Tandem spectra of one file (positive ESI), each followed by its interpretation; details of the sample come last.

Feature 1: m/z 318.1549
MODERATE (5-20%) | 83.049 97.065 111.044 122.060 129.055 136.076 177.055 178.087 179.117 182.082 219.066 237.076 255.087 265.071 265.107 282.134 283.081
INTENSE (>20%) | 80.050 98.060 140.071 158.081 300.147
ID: Ion formula C14H24NO7+; adduct and structure open. Confidence 0.98. RT 2.1 min.
Peaks:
  282.134 C14H20NO5+ loss of 2 H2O
  265.107 C14H17O5+ loss of 2 H2O + NH3
  255.087 C12H15O6+ loss of C2H9NO
  237.076 C12H13O5+ loss of C2H11NO2
  219.066 C12H11O4+ loss of C2H13NO3
  182.082 C9H12NO3+
  158.081 C7H12NO3+
  140.071 C7H10NO2+
  136.076 C8H10NO+
  129.055 C6H9O3+
  122.060 C7H8NO+
  111.044 C6H7O2+
  98.060 C5H8NO+
  97.065 C6H9O+
  83.049 C5H7O+
  80.050 C5H6N+

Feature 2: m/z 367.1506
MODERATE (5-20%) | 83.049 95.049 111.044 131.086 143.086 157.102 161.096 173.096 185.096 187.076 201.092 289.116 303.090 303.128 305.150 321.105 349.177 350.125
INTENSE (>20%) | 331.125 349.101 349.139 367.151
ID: Ion formula C17H23N2O7+; adduct and structure open. Another ion of the same compound would help confirm this. Confidence 0.91. RT 2.7 min.
Peaks:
  367.151 C17H23N2O7+ precursor
  349.139 C17H21N2O6+ loss of H2O
  305.150 C16H21N2O4+ loss of CH2O3
  289.116 C12H19NO7+•
  201.092 C13H13O2+
  187.076 C12H11O2+
  185.096 C13H13O+
  173.096 C12H13O+
  157.102 C12H13+
  143.086 C11H11+
  131.086 C10H11+
  111.044 C6H7O2+
  95.049 C6H7O+
  83.049 C5H7O+

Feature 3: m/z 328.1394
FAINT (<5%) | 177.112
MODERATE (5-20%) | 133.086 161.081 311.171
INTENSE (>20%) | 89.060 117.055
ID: Ion formula C15H22NO7+; adduct and structure open. Confidence 0.99. RT 3.7 min.
Peaks:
  177.112 C8H17O4+
  161.081 C7H13O4+
  117.055 C5H9O3+
  89.060 C4H9O2+

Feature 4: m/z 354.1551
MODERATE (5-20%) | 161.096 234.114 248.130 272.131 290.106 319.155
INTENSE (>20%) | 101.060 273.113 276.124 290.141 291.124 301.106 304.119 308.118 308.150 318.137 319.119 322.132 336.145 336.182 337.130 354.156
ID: Ion formula C17H24NO7+; adduct and structure open. Confidence 0.91. RT 4.1 min.
Peaks:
  354.156 C17H24NO7+ precursor
  336.145 C17H22NO6+ loss of H2O
  319.119 C17H19O6+ loss of H2O + NH3
  308.150 C16H22NO5+ loss of CH2O2
  304.119 C16H18NO5+ loss of CH6O2
  276.124 C15H18NO4+ loss of C2H6O3
  273.113 C16H17O4+ loss of CH7NO3
  101.060 C5H9O2+

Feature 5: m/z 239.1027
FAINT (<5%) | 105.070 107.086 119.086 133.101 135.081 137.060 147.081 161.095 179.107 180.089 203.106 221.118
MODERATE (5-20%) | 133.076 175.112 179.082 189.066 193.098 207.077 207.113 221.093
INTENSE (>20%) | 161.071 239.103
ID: Ion formula C11H15N2O4+; adduct and structure open. Confidence 1.00. RT 4.2 min.
Peaks:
  239.103 C11H15N2O4+ precursor
  221.093 C11H13N2O3+ loss of H2O
  207.077 C10H11N2O3+ loss of CH4O
  193.098 C10H13N2O2+ loss of CH2O2
  189.066 C10H9N2O2+ loss of CH6O2
  180.089 C9H12N2O2+•
  179.082 C9H11N2O2+ loss of C2H4O2
  161.071 C9H9N2O+ loss of C2H6O3
  147.081 C10H11O+ loss of CH4N2O3
  137.060 C8H9O2+
  133.076 C8H9N2+
  119.086 C9H11+
  107.086 C8H11+
  105.070 C8H9+

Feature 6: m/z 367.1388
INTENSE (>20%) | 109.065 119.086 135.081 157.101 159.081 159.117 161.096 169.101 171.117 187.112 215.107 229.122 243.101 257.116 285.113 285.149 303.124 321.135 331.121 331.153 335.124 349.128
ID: Ion formula C18H23O8+; adduct and structure open. Confidence 1.00. RT 4.4 min.
Peaks:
  349.128 C18H21O7+ loss of H2O
  303.124 C17H19O5+ loss of CH2O2 + H2O
  285.113 C17H17O4+ loss of CH6O4
  243.101 C15H15O3+
  229.122 C15H17O2+
  215.107 C14H15O2+
  187.112 C13H15O+
  171.117 C13H15+
  169.101 C13H13+
  159.117 C12H15+
  159.081 C11H11O+
  157.101 C12H13+
  119.086 C9H11+
  109.065 C7H9O+

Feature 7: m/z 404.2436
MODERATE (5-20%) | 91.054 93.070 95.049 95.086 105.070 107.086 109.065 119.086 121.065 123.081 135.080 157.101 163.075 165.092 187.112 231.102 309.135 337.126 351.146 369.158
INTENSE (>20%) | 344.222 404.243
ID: Ion C23H34NO5+, likely [M+H]+ of C23H33NO5; structure open. Confidence 0.92. RT 6.2 min.
Peaks:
  404.243 C23H34NO5+ precursor
  344.222 C21H30NO3+ loss of C2H4O2
  231.102 C14H15O3+
  187.112 C13H15O+
  165.092 C10H13O2+
  163.075 C10H11O2+
  157.101 C12H13+
  123.081 C8H11O+
  121.065 C8H9O+
  119.086 C9H11+
  109.065 C7H9O+
  107.086 C8H11+
  105.070 C8H9+
  95.086 C7H11+
  95.049 C6H7O+
  93.070 C7H9+
  91.054 C7H7+

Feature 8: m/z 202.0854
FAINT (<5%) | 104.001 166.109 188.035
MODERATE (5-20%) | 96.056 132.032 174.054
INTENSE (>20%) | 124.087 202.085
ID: Level 2: Simazine | C7H12ClN5 | [M+H]+ | CCNc1nc(Cl)nc(NCC)n1. (Organoheterocyclic compounds / Triazines). RT 6.4 min.
Peaks:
  202.085 C7H13ClN5+ precursor
  174.054 C5H9ClN5+ loss of C2H4
  166.109 C7H12N5+ loss of HCl
  132.032 C4H7ClN3+ loss of C3H6N2
  124.087 C6H10N3+ loss of CH3ClN2
  96.056 C4H6N3+

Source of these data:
Source given for the study: environmental samples
Mass spectrometer: Q Exactive
Run details: material: coastal water dissolved organic matter (PPL extract)
Data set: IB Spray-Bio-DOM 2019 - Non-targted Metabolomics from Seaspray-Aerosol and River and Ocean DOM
